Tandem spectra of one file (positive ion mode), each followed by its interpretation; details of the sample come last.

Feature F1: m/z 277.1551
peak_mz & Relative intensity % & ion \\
107.0492 & 15.9 & C7H7O+ \\
136.0758 & 100.0 & C8H10NO+ \\
137.0791 & 4.8 &  \\
171.1130 & 21.5 & C8H15N2O2+ \\
204.1385 & 8.5 &  \\
232.1335 & 10.1 & C14H18NO2+ (loss of CH3NO) \\
249.1600 & 28.4 & C14H21N2O2+ (loss of CO) \\
277.1550 & 46.9 & C15H21N2O3+ precursor \\
Assignment: Tentative: Cyclo(Tyr-Leu) (C15H20N2O3, [M+H]+), CC(C)CC1NC(=O)C(Cc2ccc(O)cc2)NC1=O, or a close isomer. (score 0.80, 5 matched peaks). tR 2.2 min.

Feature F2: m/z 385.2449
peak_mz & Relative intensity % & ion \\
127.0867 & 48.5 & C6H11N2O+ \\
129.1024 & 3.9 &  \\
155.0817 & 100.0 & C7H11N2O2+ \\
156.0850 & 4.6 &  \\
169.1337 & 4.8 & C9H17N2O+ \\
197.1287 & 5.4 & C10H17N2O2+ \\
226.1553 & 19.9 & C11H20N3O2+ \\
231.1707 & 5.1 & C11H23N2O3+ \\
254.1503 & 30.4 & C12H20N3O3+ \\
268.1660 & 4.0 & C13H22N3O3+ \\
328.2237 & 3.1 &  \\
385.2455 & 4.2 & C18H33N4O5+ precursor \\
Assignment: Ion C18H33N4O5+, likely [M+H]+ of C18H32N4O5; structure open. tR 2.2 min.

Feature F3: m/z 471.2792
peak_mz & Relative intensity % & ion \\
110.0714 & 14.1 & C5H8N3+ \\
116.0707 & 9.6 & C5H10NO2+ \\
120.0809 & 10.6 &  \\
126.0914 & 11.8 & C7H12NO+ \\
129.1024 & 34.4 &  \\
154.0865 & 19.8 & C8H12NO2+ \\
175.1193 & 20.7 & C6H15N4O2+ \\
183.1494 & 64.6 & C10H19N2O+ \\
184.1084 & 11.3 & C8H14N3O2+ \\
211.1444 & 100.0 & C11H19N2O2+ \\
242.1140 & 10.5 & C10H16N3O4+ \\
261.1448 & 28.9 & C11H21N2O5+ \\
313.1510 & 11.8 & C13H21N4O5+ \\
324.2282 & 9.9 & C17H30N3O3+ \\
341.1462 & 11.1 & C14H21N4O6+ \\
358.1979 & 31.6 & C16H28N3O6+ \\
427.3032 & 30.4 &  \\
471.2830 & 19.3 & C22H39N4O7+ precursor \\
Assignment: Ion C22H39N4O7+, likely [M+H]+ of C22H38N4O7; structure open. Likely class: Polypeptides. tR 2.2 min.

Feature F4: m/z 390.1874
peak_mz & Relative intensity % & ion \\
102.0551 & 100.0 & C4H8NO2+ \\
112.0394 & 39.0 & C5H6NO2+ \\
120.0809 & 15.5 &  \\
129.0659 & 6.5 & C5H9N2O2+ \\
129.1023 & 11.8 &  \\
130.0500 & 76.8 & C5H8NO3+ \\
132.1020 & 25.6 & C6H14NO2+ \\
197.1286 & 59.6 & C10H17N2O2+ \\
198.1321 & 5.7 &  \\
199.0714 & 35.7 & C8H11N2O4+ \\
211.0716 & 6.5 & C9H11N2O4+ \\
213.0872 & 9.4 & C9H13N2O4+ \\
225.1235 & 7.9 & C11H17N2O3+ \\
241.0821 & 41.8 & C10H13N2O5+ \\
243.1342 & 81.9 & C11H19N2O4+ \\
244.1382 & 6.7 &  \\
312.1558 & 5.2 & C14H22N3O5+ (loss of C2H6O3) \\
372.1769 & 6.9 & C16H26N3O7+ (loss of H2O) \\
Assignment: Ion C16H28N3O8+, likely [M+H]+ of C16H27N3O8; structure open. tR 2.0 min.

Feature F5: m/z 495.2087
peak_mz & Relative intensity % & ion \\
110.0714 & 11.3 & C5H8N3+ \\
120.0809 & 59.2 &  \\
129.1023 & 13.6 &  \\
166.0865 & 69.2 & C9H12NO2+ \\
169.0974 & 23.2 & C8H13N2O2+ \\
187.1080 & 36.0 & C8H15N2O3+ \\
203.0664 & 11.9 & C7H11N2O5+ \\
215.1030 & 61.2 & C9H15N2O4+ \\
221.0924 & 9.1 & C11H13N2O3+ \\
231.0616 & 32.6 & C8H11N2O6+ \\
235.1081 & 36.8 & C12H15N2O3+ \\
246.0765 & 18.2 & C13H12NO4+ \\
263.1030 & 27.6 & C13H15N2O4+ \\
281.1136 & 100.0 & C13H17N2O5+ \\
282.1170 & 8.3 &  \\
330.1299 & 40.4 & C13H20N3O7+ \\
357.1562 & 7.9 &  \\
431.1934 & 8.1 & C21H27N4O6+ (loss of CH2O2 + H2O) \\
Assignment: Ion C22H31N4O9+, likely [M+H]+ of C22H30N4O9; structure open. Likely class: Polypeptides. tR 2.0 min.
Ranked candidates for C22H30N4O9 [M+H]+: CC(C)C(N)C(=O)NC(CC(=O)O)C(=O)NC(CC(=O)O)C(=O)NC(Cc1ccccc1)C(=O)O (in silico): 16%; other: 84%

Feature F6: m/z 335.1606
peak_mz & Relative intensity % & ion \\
112.0758 & 12.3 & C6H10NO+ \\
129.1024 & 4.5 &  \\
141.1024 & 4.7 & C7H13N2O+ \\
142.0865 & 100.0 & C7H12NO2+ \\
143.0898 & 4.4 &  \\
152.0708 & 45.0 & C8H10NO2+ \\
192.1021 & 5.3 & C11H14NO2+ \\
206.0564 & 9.4 &  \\
229.1550 & 13.1 &  \\
238.1078 & 27.3 & C12H16NO4+ (loss of C5H7NO) \\
263.1393 & 15.4 & C14H19N2O3+ (loss of C3H4O2) \\
271.0968 & 4.3 & C16H15O4+ (loss of CH8N2O) \\
289.0936 & 4.7 &  \\
305.1499 & 14.6 & C16H21N2O4+ (loss of CH2O) \\
317.0882 & 5.5 &  \\
317.1501 & 43.6 & C17H21N2O4+ (loss of H2O) \\
318.1541 & 5.8 &  \\
335.1606 & 87.2 & C17H23N2O5+ precursor \\
Assignment: Ion C17H23N2O5+, likely [M+H]+ of C17H22N2O5; structure open. Likely class: Carboxylic acids and derivatives. tR 2.2 min.

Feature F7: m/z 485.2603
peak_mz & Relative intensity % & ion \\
129.0659 & 7.5 & C5H9N2O2+ \\
132.1020 & 16.3 & C6H14NO2+ \\
197.0927 & 3.1 &  \\
197.1286 & 100.0 & C10H17N2O2+ \\
198.1320 & 5.7 &  \\
225.1236 & 10.3 & C11H17N2O3+ \\
243.1342 & 87.6 & C11H19N2O4+ \\
244.1378 & 5.5 &  \\
310.1762 & 3.7 &  \\
Assignment: The ion is C22H37N4O8+. tR 2.0 min.

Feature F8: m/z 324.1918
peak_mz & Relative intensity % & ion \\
110.0715 & 5.5 & C5H8N3+ \\
112.0507 & 4.4 & C4H6N3O+ \\
120.0809 & 6.9 &  \\
127.0390 & 3.8 &  \\
128.0707 & 9.7 & C6H10NO2+ \\
129.1023 & 11.7 &  \\
130.0865 & 6.5 & C6H12NO2+ \\
145.0496 & 4.0 &  \\
153.1388 & 72.9 & C9H17N2+ \\
154.1423 & 4.2 &  \\
165.1025 & 5.6 & C9H13N2O+ \\
181.1337 & 66.7 & C10H17N2O+ \\
182.1373 & 3.3 &  \\
209.1287 & 100.0 & C11H17N2O2+ \\
210.1321 & 5.7 &  \\
211.0693 & 7.6 &  \\
227.1393 & 7.6 & C11H19N2O3+ (loss of C5H7NO) \\
324.1915 & 12.2 & C16H26N3O4+ precursor \\
Assignment: Ion C16H26N3O4+, likely [M+H]+ of C16H25N3O4; structure open. Likely class: Carboxylic acids and derivatives. tR 2.0 min.

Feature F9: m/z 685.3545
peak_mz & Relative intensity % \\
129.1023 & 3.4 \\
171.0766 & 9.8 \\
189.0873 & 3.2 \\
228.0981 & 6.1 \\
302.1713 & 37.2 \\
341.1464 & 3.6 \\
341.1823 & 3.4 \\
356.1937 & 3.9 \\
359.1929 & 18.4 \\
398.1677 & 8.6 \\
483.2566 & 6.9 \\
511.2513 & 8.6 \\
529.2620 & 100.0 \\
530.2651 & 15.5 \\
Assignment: Not annotated. tR 2.0 min.

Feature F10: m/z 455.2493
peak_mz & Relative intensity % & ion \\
116.0707 & 6.6 & C5H10NO2+ \\
126.0551 & 7.2 & C6H8NO2+ \\
129.1024 & 19.8 &  \\
136.0759 & 15.6 & C8H10NO+ \\
148.0759 & 9.2 & C9H10NO+ \\
195.1130 & 9.7 & C10H15N2O2+ \\
197.1286 & 14.2 & C10H17N2O2+ \\
199.1080 & 9.9 & C9H15N2O3+ \\
217.1340 & 23.4 & C13H17N2O+ \\
227.1031 & 44.8 & C10H15N2O4+ \\
243.1343 & 18.5 & C11H19N2O4+ \\
245.1133 & 7.6 & C10H17N2O5+ \\
245.1286 & 10.4 & C14H17N2O2+ \\
273.1237 & 6.0 &  \\
324.1561 & 12.2 & C15H22N3O5+ \\
342.1666 & 29.9 & C15H24N3O6+ \\
358.1979 & 57.6 & C16H28N3O6+ (loss of C5H7NO) \\
455.2505 & 100.0 & C21H35N4O7+ precursor \\
Assignment: Ion C21H35N4O7+, likely [M+H]+ of C21H34N4O7; structure open. Likely class: Polypeptides. tR 2.2 min.

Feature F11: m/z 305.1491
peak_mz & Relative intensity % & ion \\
112.0758 & 100.0 & C6H10NO+ \\
208.0970 & 18.6 & C11H14NO3+ (loss of C5H7NO) \\
259.1443 & 10.8 & C15H19N2O2+ (loss of CH2O2) \\
287.1393 & 3.9 &  \\
305.1488 & 41.4 & C16H21N2O4+ precursor \\
Assignment: Ion C16H21N2O4+, likely [M+H]+ of C16H20N2O4; structure open. Likely class: Carboxylic acids and derivatives. tR 2.1 min.
Ranked candidates for C16H20N2O4 [M+H]+: CC(=O)N1CCCC1C(=O)NC(Cc1ccccc1)C(=O)O: 23%; CC(=O)NC(Cc1ccccc1)C(=O)N1CCCC1C(=O)O: 4%; other: 73%

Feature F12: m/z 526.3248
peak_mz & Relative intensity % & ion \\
116.0707 & 48.5 & C5H10NO2+ \\
129.1023 & 32.5 &  \\
169.1338 & 41.3 & C9H17N2O+ \\
183.1494 & 97.4 & C10H19N2O+ \\
197.1286 & 81.2 & C10H17N2O2+ \\
199.1078 & 31.9 & C9H15N2O3+ \\
211.1444 & 91.5 & C11H19N2O2+ \\
215.1395 & 24.7 & C10H19N2O3+ \\
217.1186 & 80.7 & C9H17N2O4+ \\
294.1819 & 27.1 & C15H24N3O3+ \\
310.2127 & 29.5 & C16H28N3O3+ \\
312.1921 & 82.7 & C15H26N3O4+ \\
316.1873 & 32.0 & C14H26N3O5+ \\
393.2504 & 38.4 & C20H33N4O4+ \\
411.2607 & 95.8 & C20H35N4O5+ \\
413.2401 & 100.0 & C19H33N4O6+ \\
427.2555 & 22.8 & C20H35N4O6+ (loss of C5H9NO) \\
526.3254 & 37.3 & C25H44N5O7+ precursor \\
Assignment: Ion C25H44N5O7+, likely [M+H]+ of C25H43N5O7; structure open. Likely class: Polypeptides. tR 2.3 min.

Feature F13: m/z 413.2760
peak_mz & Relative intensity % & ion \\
110.0715 & 4.9 & C5H8N3+ \\
116.0707 & 4.1 & C5H10NO2+ \\
120.0808 & 3.4 &  \\
129.1024 & 7.1 &  \\
132.1022 & 3.3 &  \\
169.1338 & 55.3 & C9H17N2O+ \\
183.1494 & 6.3 & C10H19N2O+ \\
197.1286 & 100.0 & C10H17N2O2+ \\
198.1321 & 5.5 &  \\
211.1444 & 7.0 & C11H19N2O2+ \\
217.1549 & 13.6 & C10H21N2O3+ \\
244.1663 & 4.2 & C11H22N3O3+ \\
296.1971 & 19.4 & C15H26N3O3+ \\
314.2078 & 53.4 & C15H28N3O4+ (loss of C5H9NO) \\
315.2111 & 3.9 &  \\
413.2753 & 22.0 & C20H37N4O5+ precursor \\
Assignment: Ion C20H37N4O5+, likely [M+H]+ of C20H36N4O5; structure open. Likely class: Polypeptides. tR 2.3 min.

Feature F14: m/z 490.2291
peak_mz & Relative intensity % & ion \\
127.0867 & 100.0 & C6H11N2O+ \\
128.0899 & 4.0 &  \\
129.1024 & 7.8 &  \\
155.0817 & 69.8 & C7H11N2O2+ \\
171.0767 & 14.3 & C7H11N2O3+ \\
201.1235 & 3.7 &  \\
217.1339 & 10.0 & C13H17N2O+ \\
229.1187 & 4.4 & C10H17N2O4+ \\
243.1343 & 5.0 & C11H19N2O4+ \\
245.1136 & 56.5 & C10H17N2O5+ \\
246.1173 & 10.7 &  \\
268.1295 & 8.2 & C12H18N3O4+ \\
325.1512 & 6.6 & C14H21N4O5+ \\
336.1558 & 28.3 & C16H22N3O5+ \\
406.2342 & 10.7 & C21H32N3O5+ (loss of C2N2O2) \\
433.2087 & 9.6 & C21H29N4O6+ (loss of C2H3NO) \\
454.2554 & 7.6 &  \\
490.2301 & 9.4 & C23H32N5O7+ precursor \\
Assignment: Ion C23H32N5O7+, likely [M+H]+ of C23H31N5O7; structure open. Likely class: Polypeptides. tR 2.1 min.

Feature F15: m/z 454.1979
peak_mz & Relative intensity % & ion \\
110.0714 & 8.2 & C5H8N3+ \\
120.0809 & 7.3 &  \\
129.1023 & 17.0 &  \\
136.0759 & 49.9 & C8H10NO+ \\
148.0758 & 36.0 & C9H10NO+ \\
194.0814 & 6.1 & C10H12NO3+ \\
205.0975 & 11.1 & C11H13N2O2+ \\
217.1339 & 100.0 & C13H17N2O+ \\
218.1373 & 7.8 &  \\
227.1029 & 8.0 & C10H15N2O4+ \\
245.1288 & 58.0 & C14H17N2O2+ \\
263.1393 & 11.3 & C14H19N2O3+ \\
273.1237 & 43.4 & C15H17N2O3+ \\
292.1294 & 8.9 & C14H18N3O4+ \\
316.1295 & 7.2 & C16H18N3O4+ \\
357.1451 & 44.0 & C19H21N2O5+ (loss of C5H7NO) \\
358.1486 & 6.6 &  \\
454.1989 & 14.8 & C24H28N3O6+ precursor \\
Assignment: Ion C24H28N3O6+, likely [M+H]+ of C24H27N3O6; structure open. tR 2.1 min.

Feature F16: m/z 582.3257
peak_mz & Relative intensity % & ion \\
127.0867 & 42.0 & C6H11N2O+ \\
155.0816 & 71.4 & C7H11N2O2+ \\
169.1337 & 33.2 & C9H17N2O+ \\
175.1079 & 9.6 & C7H15N2O3+ \\
197.1286 & 39.1 & C10H17N2O2+ \\
226.1553 & 25.4 & C11H20N3O2+ \\
236.1397 & 13.5 & C12H18N3O2+ \\
254.1502 & 82.6 & C12H20N3O3+ \\
272.1608 & 100.0 & C12H22N3O4+ \\
283.1767 & 15.3 & C13H23N4O3+ \\
311.1717 & 25.6 & C14H23N4O4+ \\
329.1823 & 94.8 & C14H25N4O5+ \\
330.1857 & 9.3 &  \\
365.2188 & 11.0 &  \\
408.2247 & 11.3 & C19H30N5O5+ \\
479.2983 & 24.1 & C23H39N6O5+ \\
507.2930 & 43.0 & C24H39N6O6+ (loss of C2H5NO2) \\
582.3254 & 60.3 & C26H44N7O8+ precursor \\
Assignment: Ion C26H44N7O8+, likely [M+H]+ of C26H43N7O8; structure open. Likely class: Polypeptides. tR 2.0 min.

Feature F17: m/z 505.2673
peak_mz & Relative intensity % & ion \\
116.0707 & 13.7 & C5H10NO2+ \\
120.0809 & 6.2 &  \\
132.1020 & 14.5 & C6H14NO2+ \\
136.0758 & 8.7 & C8H10NO+ \\
197.1286 & 28.0 & C10H17N2O2+ \\
225.1237 & 4.0 &  \\
235.1444 & 7.2 & C13H19N2O2+ \\
243.1342 & 37.8 & C11H19N2O4+ \\
244.1379 & 3.1 &  \\
263.1393 & 100.0 & C14H19N2O3+ \\
264.1430 & 8.7 &  \\
Assignment: The ion is C25H37N4O7+. tR 2.2 min.

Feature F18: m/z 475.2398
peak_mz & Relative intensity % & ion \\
102.0550 & 21.5 & C4H8NO2+ \\
129.1023 & 36.5 &  \\
132.1020 & 29.9 & C6H14NO2+ \\
187.1078 & 29.8 & C8H15N2O3+ \\
187.1443 & 16.5 & C9H19N2O2+ \\
197.1286 & 39.6 & C10H17N2O2+ \\
201.1234 & 76.4 & C9H17N2O3+ \\
215.1029 & 68.6 & C9H15N2O4+ \\
215.1393 & 25.6 & C10H19N2O3+ \\
217.0821 & 19.9 & C8H13N2O5+ \\
227.1029 & 20.0 & C10H15N2O4+ \\
229.1185 & 60.6 & C10H17N2O4+ \\
243.1342 & 100.0 & C11H19N2O4+ \\
245.0770 & 70.1 & C9H13N2O6+ \\
247.1291 & 68.7 & C10H19N2O5+ \\
261.1447 & 34.2 & C11H21N2O5+ \\
344.1454 & 43.0 & C14H22N3O7+ \\
358.1611 & 17.6 & C15H24N3O7+ \\
Assignment: Ion C20H35N4O9+, likely [M+H]+ of C20H34N4O9; structure open. Likely class: Polypeptides. tR 2.0 min.

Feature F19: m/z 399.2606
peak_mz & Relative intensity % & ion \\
116.0707 & 34.4 & C5H10NO2+ \\
129.1023 & 36.2 &  \\
140.0708 & 13.9 & C7H10NO2+ \\
141.1024 & 33.3 & C7H13N2O+ \\
169.0974 & 47.9 & C8H13N2O2+ \\
171.1130 & 40.0 & C8H15N2O2+ \\
183.1494 & 15.3 & C10H19N2O+ \\
197.1287 & 20.8 & C10H17N2O2+ \\
197.1650 & 23.6 & C11H21N2O+ \\
211.1444 & 16.5 & C11H19N2O2+ \\
229.1550 & 56.2 & C11H21N2O3+ \\
231.1708 & 11.6 & C11H23N2O3+ \\
256.2024 & 11.4 & C13H26N3O2+ \\
266.1867 & 82.7 & C14H24N3O2+ \\
268.1660 & 19.3 & C13H22N3O3+ \\
284.1973 & 100.0 & C14H26N3O3+ \\
328.2234 & 15.3 & C16H30N3O4+ (loss of C3H5NO) \\
399.2596 & 19.3 & C19H35N4O5+ precursor \\
Assignment: Ion C19H35N4O5+, likely [M+H]+ of C19H34N4O5; structure open. tR 2.3 min.

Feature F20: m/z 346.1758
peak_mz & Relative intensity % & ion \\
120.0809 & 49.0 &  \\
129.1023 & 12.4 &  \\
132.0809 & 51.6 & C9H10N+ \\
132.1021 & 19.4 & C6H14NO2+ \\
143.1181 & 10.4 & C7H15N2O+ \\
169.0974 & 23.0 & C8H13N2O2+ \\
187.1079 & 52.9 & C8H15N2O3+ \\
187.1443 & 13.4 & C9H19N2O2+ \\
201.1243 & 23.6 & C9H17N2O3+ \\
201.1388 & 100.0 & C13H17N2+ \\
215.1030 & 38.9 & C9H15N2O4+ \\
215.1394 & 9.9 & C10H19N2O3+ \\
229.1188 & 12.4 & C10H17N2O4+ \\
229.1339 & 42.7 & C14H17N2O+ \\
247.1292 & 36.6 &  \\
249.1237 & 69.6 & C13H17N2O3+ (loss of C5H7NO) \\
257.1288 & 43.0 & C15H17N2O2+ (loss of C3H7NO2) \\
346.1767 & 34.4 & C18H24N3O4+ precursor \\
Assignment: The ion is C18H24N3O4+. This ion alone may not settle the call. tR 2.1 min.

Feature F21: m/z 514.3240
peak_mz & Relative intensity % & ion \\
169.1337 & 11.3 & C9H17N2O+ \\
171.1129 & 22.6 & C8H15N2O2+ \\
171.1493 & 20.8 & C9H19N2O+ \\
197.1286 & 22.4 & C10H17N2O2+ \\
199.1078 & 36.0 & C9H15N2O3+ \\
199.1441 & 22.1 & C10H19N2O2+ \\
217.1549 & 11.1 & C10H21N2O3+ \\
280.1658 & 15.7 & C14H22N3O3+ \\
296.1972 & 15.8 & C15H26N3O3+ \\
298.1764 & 100.0 & C14H24N3O4+ \\
299.1798 & 10.4 &  \\
369.2500 & 19.0 & C18H33N4O4+ \\
379.2344 & 7.9 & C19H31N4O4+ \\
397.2450 & 39.8 & C19H33N4O5+ \\
398.2481 & 5.5 &  \\
413.2762 & 9.0 & C20H37N4O5+ \\
470.3087 & 3.7 &  \\
514.3249 & 13.1 & C24H44N5O7+ precursor \\
Assignment: Ion C24H44N5O7+, likely [M+H]+ of C24H43N5O7; structure open. tR 2.4 min.
Ranked candidates for C24H43N5O7 [M+H]+: CC(C)C(NC(=O)C(NC(=O)C(NC(=O)C1CCCN1C(=O)C(N)C(C)O)C(C)C)C(C)C)C(=O)O (in silico): 11%; other: 89%

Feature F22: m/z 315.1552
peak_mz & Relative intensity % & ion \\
116.0707 & 6.1 & C5H10NO2+ \\
129.1024 & 27.4 &  \\
132.1021 & 8.9 & C6H14NO2+ \\
155.0817 & 3.7 &  \\
167.1181 & 5.3 & C9H15N2O+ \\
169.1338 & 3.0 &  \\
170.0814 & 100.0 & C8H12NO3+ \\
171.0846 & 4.5 &  \\
173.1286 & 4.2 & C8H17N2O2+ \\
185.1287 & 11.9 & C9H17N2O2+ \\
198.0763 & 90.6 & C9H12NO4+ \\
199.0797 & 4.9 &  \\
297.1449 & 18.1 & C14H21N2O5+ (loss of H2O) \\
298.1190 & 7.3 &  \\
Assignment: Ion C14H23N2O6+, likely [M+H]+ of C14H22N2O6; structure open. tR 2.1 min.
Ranked candidates for C14H22N2O6 [M+H]+: CC(C)C(NC(=O)C1CCCN1C(=O)CCC(=O)O)C(=O)O (in silico): 21%; other: 79%

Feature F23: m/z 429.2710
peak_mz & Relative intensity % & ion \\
116.0709 & 11.7 & C5H10NO2+ \\
120.0809 & 12.1 &  \\
129.1023 & 25.8 &  \\
171.1130 & 32.7 & C8H15N2O2+ \\
173.1287 & 13.4 & C8H17N2O2+ \\
183.1494 & 64.4 & C10H19N2O+ \\
187.1079 & 11.8 & C8H15N2O3+ \\
197.1286 & 16.4 & C10H17N2O2+ \\
199.1080 & 67.0 & C9H15N2O3+ \\
201.1236 & 27.1 & C9H17N2O3+ \\
211.1444 & 55.9 & C11H19N2O2+ \\
211.1805 & 11.4 & C12H23N2O+ \\
219.1343 & 30.5 & C9H19N2O4+ \\
231.1710 & 14.0 & C11H23N2O3+ \\
298.1765 & 31.0 & C14H24N3O4+ \\
312.1922 & 11.9 & C15H26N3O4+ \\
316.1872 & 100.0 & C14H26N3O5+ \\
429.2707 & 35.2 & C20H37N4O6+ precursor \\
Assignment: Ion C20H37N4O6+, likely [M+H]+ of C20H36N4O6; structure open. tR 2.4 min.
Ranked candidates for C20H36N4O6 [M+H]+: CCC(C)C(N)C(=O)N1CCCC1C(=O)NC(C(=O)NC(C(=O)O)C(C)C)C(C)O (in silico): 8%; CC(C)CC(N)C(=O)N1CCCC1C(=O)NC(C(=O)NC(C(=O)O)C(C)C)C(C)O (in silico): 4%; other: 88%

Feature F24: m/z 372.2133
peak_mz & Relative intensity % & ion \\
100.1122 & 12.2 & C6H14N+ \\
129.1024 & 9.6 &  \\
148.0606 & 5.9 & C5H10NO4+ \\
169.1702 & 53.3 & C10H21N2+ \\
170.1734 & 4.1 &  \\
197.1651 & 100.0 & C11H21N2O+ \\
198.1685 & 8.1 &  \\
225.1601 & 30.9 & C12H21N2O2+ \\
226.1637 & 3.3 &  \\
259.1292 & 11.4 & C11H19N2O5+ \\
326.2079 & 3.3 &  \\
Assignment: Ion C17H30N3O6+, likely [M+H]+ of C17H29N3O6; structure open. tR 2.1 min.

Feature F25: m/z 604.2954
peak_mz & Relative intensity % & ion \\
129.1024 & 10.4 &  \\
132.1021 & 9.5 & C6H14NO2+ \\
136.0759 & 21.6 & C8H10NO+ \\
148.0607 & 7.9 & C5H10NO4+ \\
169.1338 & 13.8 & C9H17N2O+ \\
187.1080 & 8.4 & C8H15N2O3+ \\
197.1286 & 28.8 & C10H17N2O2+ \\
215.1031 & 18.0 & C9H15N2O4+ \\
243.1344 & 16.2 & C11H19N2O4+ \\
245.0777 & 10.9 & C9H13N2O6+ \\
245.1136 & 100.0 & C10H17N2O5+ \\
261.1238 & 10.4 & C14H17N2O3+ \\
263.1394 & 16.2 & C14H19N2O3+ \\
344.1456 & 9.3 & C14H22N3O7+ \\
360.1925 & 11.7 & C19H26N3O4+ \\
374.1195 & 10.6 & C14H20N3O9+ \\
408.1772 & 12.9 & C19H26N3O7+ \\
604.2993 & 14.1 & C29H42N5O9+ precursor \\
Assignment: Ion C29H42N5O9+, likely [M+H]+ of C29H41N5O9; structure open. tR 2.1 min.
Ranked candidates for C29H41N5O9 [M+H]+: CC(C)C(N)C(=O)N1CCCC1C(=O)NC(Cc1ccc(O)cc1)C(=O)N1CCCC1C(=O)NC(CCC(=O)O)C(=O)O (in silico): 22%; other: 78%

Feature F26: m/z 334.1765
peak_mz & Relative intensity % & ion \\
120.0809 & 27.2 &  \\
130.0652 & 4.3 & C9H8N+ \\
141.1023 & 40.0 & C7H13N2O+ \\
157.0762 & 9.2 & C10H9N2+ \\
159.0919 & 5.1 & C10H11N2+ \\
166.0865 & 5.3 & C9H12NO2+ \\
169.0973 & 26.4 & C8H13N2O2+ \\
175.0868 & 11.4 & C10H11N2O+ \\
217.1338 & 100.0 & C13H17N2O+ \\
218.1373 & 8.6 &  \\
237.1236 & 35.5 & C12H17N2O3+ (loss of C5H7NO) \\
238.1272 & 3.4 &  \\
245.1287 & 28.6 & C14H17N2O2+ (loss of C3H7NO2) \\
263.1393 & 72.6 & C14H19N2O3+ (loss of C3H5NO) \\
264.1428 & 8.3 &  \\
288.1708 & 3.5 &  \\
316.1659 & 25.9 & C17H22N3O3+ (loss of H2O) \\
334.1764 & 14.4 & C17H24N3O4+ precursor \\
Assignment: Ion C17H24N3O4+, likely [M+H]+ of C17H23N3O4; structure open. tR 2.0 min.

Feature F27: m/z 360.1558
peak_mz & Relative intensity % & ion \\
118.0864 & 9.3 & C5H12NO2+ \\
129.1023 & 8.1 &  \\
145.0497 & 12.5 & C6H9O4+ \\
148.0606 & 7.1 & C5H10NO4+ \\
158.0967 & 100.0 & C11H12N+ \\
159.1000 & 7.6 &  \\
184.0759 & 8.6 & C12H10NO+ \\
185.0559 & 15.5 & C7H9N2O4+ \\
185.1075 & 14.9 & C12H13N2+ \\
196.0759 & 8.4 & C13H10NO+ \\
197.1286 & 9.4 & C10H17N2O2+ \\
203.0664 & 8.6 & C7H11N2O5+ \\
215.1393 & 30.8 &  \\
229.1186 & 10.3 & C10H17N2O4+ \\
243.1343 & 11.3 &  \\
247.1114 & 41.9 & C16H13N3+• \\
343.1293 & 17.3 & C18H19N2O5+ (loss of NH3) \\
360.1559 & 9.2 & C18H22N3O5+ precursor \\
Assignment: Ion C18H22N3O5+, likely [M+H]+ of C18H21N3O5; structure open. tR 2.1 min.
Ranked candidates for C18H21N3O5 [M+H]+: CC1NC(C(=O)NC(CCC(=O)O)C(=O)O)Cc2c1[nH]c1ccccc21 (in silico): 17%; other: 83%

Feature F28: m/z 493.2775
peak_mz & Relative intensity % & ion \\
120.0809 & 4.2 &  \\
129.1024 & 4.3 &  \\
155.1181 & 3.9 & C8H15N2O+ \\
156.0770 & 3.6 & C6H10N3O2+ \\
199.1191 & 5.3 & C8H15N4O2+ \\
201.1024 & 4.1 & C12H13N2O+ \\
231.1131 & 4.1 & C13H15N2O2+ \\
251.1758 & 6.2 & C14H23N2O2+ \\
259.1080 & 5.6 & C14H15N2O3+ \\
263.1394 & 8.6 & C14H19N2O3+ \\
330.1453 & 13.2 & C17H20N3O4+ \\
358.1402 & 6.7 &  \\
380.1934 & 12.0 & C17H26N5O5+ \\
390.2028 & 4.8 & C20H28N3O5+ \\
458.2405 & 7.6 & C23H32N5O5+ (loss of H2O + NH3) \\
475.2198 & 3.7 &  \\
475.2665 & 3.4 & C23H35N6O5+ (loss of H2O) \\
493.2776 & 100.0 & C23H37N6O6+ precursor \\
Assignment: Ion C23H37N6O6+, likely [M+H]+ of C23H36N6O6; structure open. tR 2.3 min.

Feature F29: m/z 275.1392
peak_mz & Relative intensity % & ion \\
132.0809 & 6.7 & C9H10N+ \\
178.0865 & 11.5 & C10H12NO2+ (loss of C5H7NO) \\
179.0899 & 0.6 &  \\
193.9302 & 0.5 &  \\
201.1388 & 2.8 & C13H17N2+ (loss of C2H2O3) \\
229.1340 & 0.8 & C14H17N2O+ (loss of CH2O2) \\
275.1393 & 100.0 & C15H19N2O3+ precursor \\
Assignment: Ion C15H19N2O3+, likely [M+H]+ of C15H18N2O3; structure open. tR 2.1 min.
Ranked candidates for C15H18N2O3 [M+H]+: O=C(O)C1Cc2ccccc2CN1C(=O)C1CCCN1: 16%; O=C(O)C1c2ccccc2CCN1C(=O)C1CCCN1: 5%; O=C(O)C1CCCN1C(=O)C1Cc2ccccc2CN1: 3%; other: 76%

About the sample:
Sample origin: Bacillus sp. OK838
Mass spectrometer: Q Exactive
Material: culture supernatant
Strain: Bacillus sp. OK838
Extract: methanol-water (1:1)
Method: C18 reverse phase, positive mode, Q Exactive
Medium: R2A
Study: Populus trees 153 microbial isolates
Accession: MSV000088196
